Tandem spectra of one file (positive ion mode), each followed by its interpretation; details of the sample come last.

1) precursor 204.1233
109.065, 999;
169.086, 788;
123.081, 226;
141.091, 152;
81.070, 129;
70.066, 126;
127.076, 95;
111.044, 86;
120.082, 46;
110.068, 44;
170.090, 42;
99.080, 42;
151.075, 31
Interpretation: Ion formula C9H18NO4+; adduct and structure open. It comes off at 2.0 min.
Annotated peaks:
  m/z 81.070 C6H9+
  m/z 99.080 C6H11O+
  m/z 109.065 C7H9O+
  m/z 111.044 C6H7O2+
  m/z 127.076 C7H11O2+
  m/z 141.091 C8H13O2+
  m/z 169.086 C9H13O3+

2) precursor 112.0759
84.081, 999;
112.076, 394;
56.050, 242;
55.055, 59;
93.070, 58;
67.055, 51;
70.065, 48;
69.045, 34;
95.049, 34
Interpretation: Ion formula C6H10NO+; adduct and structure open. It comes off at 2.0 min.
Annotated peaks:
  m/z 55.055 C4H7+
  m/z 56.050 C3H6N+
  m/z 67.055 C5H7+
  m/z 70.065 C4H8N+
  m/z 84.081 C5H10N+
  m/z 112.076 C6H10NO+ precursor
Possible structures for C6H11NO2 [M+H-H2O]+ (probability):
  30% Pipecolic acid, O=C(O)C1CCCCN1
  7% Nipecotic acid, O=C(O)C1CCCNC1
  4% 2-(butylideneamino)acetic acid, CCCC=NCC(=O)O
  59% something else

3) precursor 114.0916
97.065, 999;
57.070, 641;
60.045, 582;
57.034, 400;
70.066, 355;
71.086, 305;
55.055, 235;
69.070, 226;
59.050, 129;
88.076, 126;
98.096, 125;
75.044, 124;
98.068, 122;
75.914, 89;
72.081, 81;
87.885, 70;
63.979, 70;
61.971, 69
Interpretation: Ion formula C6H12NO+; adduct and structure open. It comes off at 2.1 min.
Annotated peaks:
  m/z 55.055 C4H7+
  m/z 57.034 C3H5O+
  m/z 57.070 C4H9+
  m/z 59.050 C3H7O+
  m/z 60.045 C2H6NO+
  m/z 69.070 C5H9+
  m/z 70.066 C4H8N+
  m/z 71.086 C5H11+
  m/z 72.081 C4H10N+
  m/z 88.076 C4H10NO+
  m/z 97.065 C6H9O+

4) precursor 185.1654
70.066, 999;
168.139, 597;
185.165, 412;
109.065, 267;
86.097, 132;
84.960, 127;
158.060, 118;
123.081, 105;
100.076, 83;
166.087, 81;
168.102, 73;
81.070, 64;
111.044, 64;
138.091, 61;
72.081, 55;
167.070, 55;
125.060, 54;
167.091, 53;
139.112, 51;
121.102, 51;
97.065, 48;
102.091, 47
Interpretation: Ion formula C10H21N2O+; adduct and structure open. It comes off at 2.1 min.
Annotated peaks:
  m/z 70.066 C4H8N+
  m/z 72.081 C4H10N+
  m/z 81.070 C6H9+
  m/z 86.097 C5H12N+
  m/z 97.065 C6H9O+
  m/z 100.076 C5H10NO+
  m/z 102.091 C5H12NO+
  m/z 121.102 C9H13+
  m/z 139.112 C9H15O+
  m/z 168.139 C10H18NO+
  m/z 185.165 C10H21N2O+ precursor

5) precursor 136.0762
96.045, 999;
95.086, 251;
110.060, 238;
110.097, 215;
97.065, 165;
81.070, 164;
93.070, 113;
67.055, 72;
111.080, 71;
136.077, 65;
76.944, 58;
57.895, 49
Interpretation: Ion formula C8H10NO+; adduct and structure open. It comes off at 2.1 min.
Annotated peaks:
  m/z 67.055 C5H7+
  m/z 81.070 C6H9+
  m/z 93.070 C7H9+
  m/z 96.045 C5H6NO+
  m/z 97.065 C6H9O+
  m/z 110.060 C6H8NO+
  m/z 136.077 C8H10NO+ precursor

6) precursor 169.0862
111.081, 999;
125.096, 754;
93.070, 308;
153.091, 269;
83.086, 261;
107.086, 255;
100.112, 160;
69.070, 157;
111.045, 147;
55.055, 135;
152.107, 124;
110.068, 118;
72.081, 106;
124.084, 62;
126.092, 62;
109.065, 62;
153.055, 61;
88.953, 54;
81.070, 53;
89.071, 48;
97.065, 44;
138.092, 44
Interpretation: Ion formula C9H13O3+; adduct and structure open. It comes off at 2.1 min.
Annotated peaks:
  m/z 55.055 C4H7+
  m/z 69.070 C5H9+
  m/z 81.070 C6H9+
  m/z 83.086 C6H11+
  m/z 93.070 C7H9+
  m/z 97.065 C6H9O+
  m/z 107.086 C8H11+
  m/z 109.065 C7H9O+
  m/z 111.045 C6H7O2+
  m/z 111.081 C7H11O+
  m/z 125.096 C8H13O+
  m/z 153.055 C8H9O3+

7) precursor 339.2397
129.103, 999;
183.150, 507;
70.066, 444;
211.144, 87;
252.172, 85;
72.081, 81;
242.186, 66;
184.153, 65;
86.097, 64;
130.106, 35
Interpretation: Ion C17H31N4O3+, likely [M+H]+ of C17H30N4O3; structure open. It comes off at 2.2 min.
Annotated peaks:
  m/z 70.066 C4H8N+
  m/z 72.081 C4H10N+
  m/z 86.097 C5H12N+
  m/z 129.103 C6H13N2O+
  m/z 183.150 C10H19N2O+
  m/z 211.144 C11H19N2O2+
  m/z 242.186 C12H24N3O2+
  m/z 252.172 C13H22N3O2+

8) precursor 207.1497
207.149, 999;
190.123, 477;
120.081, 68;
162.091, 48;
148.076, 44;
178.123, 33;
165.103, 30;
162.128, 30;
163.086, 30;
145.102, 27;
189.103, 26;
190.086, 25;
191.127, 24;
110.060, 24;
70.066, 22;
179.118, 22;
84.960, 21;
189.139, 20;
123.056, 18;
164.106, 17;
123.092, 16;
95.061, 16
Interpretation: Ion C12H19N2O+, likely [M+H]+ of C12H18N2O; structure open. It comes off at 2.2 min.
Annotated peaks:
  m/z 70.066 C4H8N+
  m/z 110.060 C6H8NO+
  m/z 120.081 C8H10N+
  m/z 145.102 C11H13+
  m/z 148.076 C9H10NO+
  m/z 162.091 C10H12NO+
  m/z 162.128 C11H16N+
  m/z 163.086 C9H11N2O+
  m/z 165.103 C9H13N2O+
  m/z 178.123 C11H16NO+
  m/z 179.118 C10H15N2O+
  m/z 189.139 C12H17N2+
  m/z 190.123 C12H16NO+
  m/z 207.149 C12H19N2O+ precursor
Possible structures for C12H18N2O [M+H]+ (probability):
  7% O=C1NC2(CCCCC2)NC2=C1CCC2
  6% O=C1NC2(CCCC2)NC2=C1CCCC2
  5% Agrocybenine, CC1=C2NC(C)(C)CC2=NC(C)(C)C1=O
  82% something else

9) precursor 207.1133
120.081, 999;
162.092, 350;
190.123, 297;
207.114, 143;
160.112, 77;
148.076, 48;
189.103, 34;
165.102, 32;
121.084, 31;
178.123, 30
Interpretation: Ion formula C11H15N2O2+; adduct and structure open. It comes off at 2.2 min.
Annotated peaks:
  m/z 120.081 C8H10N+
  m/z 148.076 C9H10NO+
  m/z 162.092 C10H12NO+
  m/z 207.114 C11H15N2O2+ precursor
Possible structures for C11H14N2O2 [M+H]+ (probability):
  11% 2-acetamido-3-phenylpropanamide, CC(=O)NC(Cc1ccccc1)C(N)=O
  89% something else

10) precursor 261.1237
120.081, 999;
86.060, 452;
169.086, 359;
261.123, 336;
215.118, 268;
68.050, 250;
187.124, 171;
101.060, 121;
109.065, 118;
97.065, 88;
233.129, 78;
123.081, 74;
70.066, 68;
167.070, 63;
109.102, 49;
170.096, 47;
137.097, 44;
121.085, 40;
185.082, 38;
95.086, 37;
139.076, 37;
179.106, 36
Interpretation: Ion formula C14H17N2O3+; adduct and structure open. Class: Carboxylic acids and derivatives. It comes off at 2.2 min.
Annotated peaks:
  m/z 68.050 C4H6N+
  m/z 70.066 C4H8N+
  m/z 86.060 C4H8NO+
  m/z 97.065 C6H9O+
  m/z 101.060 C5H9O2+
  m/z 109.065 C7H9O+
  m/z 109.102 C8H13+
  m/z 120.081 C8H10N+
  m/z 137.097 C9H13O+
  m/z 167.070 C9H11O3+
  m/z 169.086 C9H13O3+
  m/z 170.096 C12H12N+
  m/z 187.124 C12H15N2+
  m/z 215.118 C13H15N2O+
  m/z 233.129 C13H17N2O2+
  m/z 261.123 C14H17N2O3+ precursor

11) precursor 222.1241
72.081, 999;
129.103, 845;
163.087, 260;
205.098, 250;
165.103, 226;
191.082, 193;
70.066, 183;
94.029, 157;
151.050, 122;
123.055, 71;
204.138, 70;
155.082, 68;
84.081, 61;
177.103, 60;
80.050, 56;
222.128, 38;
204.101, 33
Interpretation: Ion formula C11H16N3O2+; adduct and structure open. It comes off at 2.2 min.
Annotated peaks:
  m/z 70.066 C4H8N+
  m/z 72.081 C4H10N+
  m/z 80.050 C5H6N+
  m/z 84.081 C5H10N+
  m/z 94.029 C5H4NO+
  m/z 123.055 C6H7N2O+
  m/z 129.103 C6H13N2O+
  m/z 151.050 C7H7N2O2+
  m/z 155.082 C7H11N2O2+
  m/z 163.087 C9H11N2O+
  m/z 165.103 C9H13N2O+
  m/z 177.103 C10H13N2O+
  m/z 191.082 C10H11N2O2+
  m/z 205.098 C11H13N2O2+

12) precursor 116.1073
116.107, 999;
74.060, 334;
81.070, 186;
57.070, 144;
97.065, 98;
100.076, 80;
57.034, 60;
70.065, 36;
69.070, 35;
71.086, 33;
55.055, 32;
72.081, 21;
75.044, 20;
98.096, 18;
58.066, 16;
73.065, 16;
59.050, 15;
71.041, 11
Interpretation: Ion formula C6H14NO+; adduct and structure open. It comes off at 2.2 min.
Annotated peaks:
  m/z 55.055 C4H7+
  m/z 57.034 C3H5O+
  m/z 57.070 C4H9+
  m/z 58.066 C3H8N+
  m/z 59.050 C3H7O+
  m/z 69.070 C5H9+
  m/z 70.065 C4H8N+
  m/z 71.086 C5H11+
  m/z 72.081 C4H10N+
  m/z 73.065 C4H9O+
  m/z 74.060 C3H8NO+
  m/z 81.070 C6H9+
  m/z 98.096 C6H12N+
  m/z 100.076 C5H10NO+
  m/z 116.107 C6H14NO+ precursor

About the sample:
Sample origin: Homo sapiens
MS platform: Q Exactive
This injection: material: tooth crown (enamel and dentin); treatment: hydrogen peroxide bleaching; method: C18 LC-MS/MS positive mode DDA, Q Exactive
Study: phase 3 300 human teeth samples
